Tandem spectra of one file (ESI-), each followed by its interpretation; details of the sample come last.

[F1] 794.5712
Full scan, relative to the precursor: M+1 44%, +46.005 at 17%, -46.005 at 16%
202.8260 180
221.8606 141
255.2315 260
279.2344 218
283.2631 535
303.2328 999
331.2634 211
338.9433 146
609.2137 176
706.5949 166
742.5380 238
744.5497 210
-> The ion is C45H81NO8P-. Likely class: Glycerophospholipids. Retention 1018 s. CE 25.
Assigned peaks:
m/z 283.2631 C18H35O2-
m/z 303.2328 C20H31O2-
m/z 331.2634 C22H35O2-
m/z 742.5380 C41H77NO8P- loss of C4H4

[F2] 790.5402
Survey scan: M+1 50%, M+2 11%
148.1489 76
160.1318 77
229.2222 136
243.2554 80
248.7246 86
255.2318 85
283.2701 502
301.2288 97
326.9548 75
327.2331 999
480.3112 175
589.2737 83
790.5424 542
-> C45H77NO8P-; most likely C45H78NO8P as [M-H]-. No structure assigned. Likely class: Glycerophospholipids. Retention 1135 s. CE 25.
Assigned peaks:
m/z 255.2318 C16H31O2-
m/z 327.2331 C22H31O2-
m/z 480.3112 C30H42NO4-
m/z 790.5424 precursor

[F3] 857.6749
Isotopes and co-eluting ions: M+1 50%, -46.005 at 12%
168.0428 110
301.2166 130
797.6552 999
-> The ion is C48H94N2O8P-. Likely class: Sphingolipids. Retention 1266 s. CE 25.
Assigned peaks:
m/z 168.0428 C4H11NO4P-
m/z 301.2166 C20H29O2-
m/z 797.6552 C46H90N2O6P- loss of C2H4O2

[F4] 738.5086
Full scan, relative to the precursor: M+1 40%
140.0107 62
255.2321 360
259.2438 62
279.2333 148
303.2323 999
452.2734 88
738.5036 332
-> Lipid: PE 36:4 (C41H74NO8P, [M-H]-). Retention 1034 s. CE 25.
Assigned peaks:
m/z 140.0107 C2H7NO4P-
m/z 255.2321 C16H31O2-
m/z 259.2438 C19H31-
m/z 279.2333 C18H31O2-
m/z 303.2323 C20H31O2-
m/z 738.5036 precursor

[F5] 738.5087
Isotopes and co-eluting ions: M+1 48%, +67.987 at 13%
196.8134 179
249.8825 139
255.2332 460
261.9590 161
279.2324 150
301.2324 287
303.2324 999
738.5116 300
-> C41H73NO8P-; most likely C41H74NO8P as [M-H]-. No structure assigned. Likely class: Glycerophospholipids. Retention 1280 s. CE 25.
Assigned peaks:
m/z 255.2332 C16H31O2-
m/z 279.2324 C18H31O2-
m/z 303.2324 C20H31O2-
m/z 738.5116 precursor

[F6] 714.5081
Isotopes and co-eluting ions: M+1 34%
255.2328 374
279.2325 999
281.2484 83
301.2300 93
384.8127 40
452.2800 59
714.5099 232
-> C39H73NO8P-; most likely C39H74NO8P as [M-H]-. No structure assigned. Likely class: Glycerophospholipids. Retention 1023 s. CE 25.
Assigned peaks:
m/z 255.2328 C16H31O2-
m/z 279.2325 C18H31O2-
m/z 281.2484 C18H33O2-
m/z 714.5099 precursor

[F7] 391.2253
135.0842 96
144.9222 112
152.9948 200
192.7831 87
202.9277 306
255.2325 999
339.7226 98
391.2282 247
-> The ion is C19H36O6P-. May be an in-source fragment. Retention 1385 s. CE 25.
Assigned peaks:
m/z 152.9948 C3H6O5P-
m/z 255.2325 C16H31O2- loss of C3H5O4P
m/z 391.2282 precursor

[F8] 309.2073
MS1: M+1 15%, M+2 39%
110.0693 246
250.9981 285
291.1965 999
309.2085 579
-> The ion is C18H29O4-. Retention 1388 s. CE 25.
Assigned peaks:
m/z 291.1965 C18H27O3- loss of H2O
m/z 309.2085 precursor

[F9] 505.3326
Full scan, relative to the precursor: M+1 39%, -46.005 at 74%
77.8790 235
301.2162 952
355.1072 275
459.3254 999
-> The ion is C33H45O4-. Likely class: Prenol lipids. Retention 1199 s. CE 25.
Assigned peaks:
m/z 301.2162 C20H29O2-
m/z 459.3254 C32H43O2- loss of CH2O2

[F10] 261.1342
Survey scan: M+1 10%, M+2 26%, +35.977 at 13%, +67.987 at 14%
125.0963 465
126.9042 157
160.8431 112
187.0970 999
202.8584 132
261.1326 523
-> The ion is C12H21O6-. Retention 1055 s. CE 25.
Assigned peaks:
m/z 125.0963 C8H13O- loss of C4H8O5
m/z 187.0970 C9H15O4- loss of C3H6O2
m/z 261.1326 precursor

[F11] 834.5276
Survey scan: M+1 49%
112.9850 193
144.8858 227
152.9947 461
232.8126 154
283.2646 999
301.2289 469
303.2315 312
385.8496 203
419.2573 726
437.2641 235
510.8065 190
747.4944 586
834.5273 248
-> C46H77NO10P-; most likely C46H78NO10P as [M-H]-. No structure assigned. Likely class: Glycerophospholipids. Retention 1237 s. CE 25.
Assigned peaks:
m/z 283.2646 C18H35O2-
m/z 419.2573 C21H40O6P-
m/z 747.4944 C43H72O8P- loss of C3H5NO2
m/z 834.5273 precursor

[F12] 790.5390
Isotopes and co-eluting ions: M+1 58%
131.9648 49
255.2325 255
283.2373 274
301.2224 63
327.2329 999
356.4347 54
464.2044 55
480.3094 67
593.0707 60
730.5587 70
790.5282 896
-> C45H77NO8P-; most likely C45H78NO8P as [M-H]-. No structure assigned. Likely class: Glycerophospholipids. Retention 1338 s. CE 25.
Assigned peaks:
m/z 255.2325 C16H31O2-
m/z 327.2329 C22H31O2-
m/z 480.3094 C23H47NO7P-
Possible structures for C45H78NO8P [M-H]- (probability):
PE-NMe2(16:0/22:6(4Z,7Z,10Z,13Z,16Z,19Z)), CCC=CCC=CCC=CCC=CCC=CCC=CCCC(=O)OC(COC(=O)CCCCCCCCCCCCCCC)COP(=O)(O)OCCN(C)C (19%)
PE-NMe2(22:6(4Z,7Z,10Z,13Z,16Z,19Z)/16:0), CCC=CCC=CCC=CCC=CCC=CCC=CCCC(=O)OCC(COP(=O)(O)OCCN(C)C)OC(=O)CCCCCCCCCCCCCCC (19%)
other (62%)

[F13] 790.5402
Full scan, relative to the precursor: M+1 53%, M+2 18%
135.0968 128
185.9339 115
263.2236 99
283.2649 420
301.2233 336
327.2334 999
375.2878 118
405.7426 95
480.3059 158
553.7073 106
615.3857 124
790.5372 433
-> C45H77NO8P-; most likely C45H78NO8P as [M-H]-. No structure assigned. Likely class: Glycerophospholipids. Retention 1177 s. CE 25.
Assigned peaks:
m/z 283.2649 C18H35O2-
m/z 327.2334 C22H31O2-
m/z 790.5372 precursor

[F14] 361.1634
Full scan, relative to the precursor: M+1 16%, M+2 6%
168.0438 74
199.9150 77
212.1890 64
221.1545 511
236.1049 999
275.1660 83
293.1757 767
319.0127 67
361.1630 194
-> C18H26NaO6-; most likely C17H26O4 as [M-H+HCOONa]-. No structure assigned. This ion alone may not settle the call. Retention 1020 s. CE 25.
Assigned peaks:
m/z 221.1545 C14H21O2- loss of C4H5NaO4
m/z 236.1049 C13H16O4-•
m/z 293.1757 C17H25O4- loss of CHNaO2
m/z 361.1630 precursor

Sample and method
MS platform: Thermo Q Exactive Plus Orbitrap
Method: negative mode, reversed phase C18
Run type: pooled QC
Sample: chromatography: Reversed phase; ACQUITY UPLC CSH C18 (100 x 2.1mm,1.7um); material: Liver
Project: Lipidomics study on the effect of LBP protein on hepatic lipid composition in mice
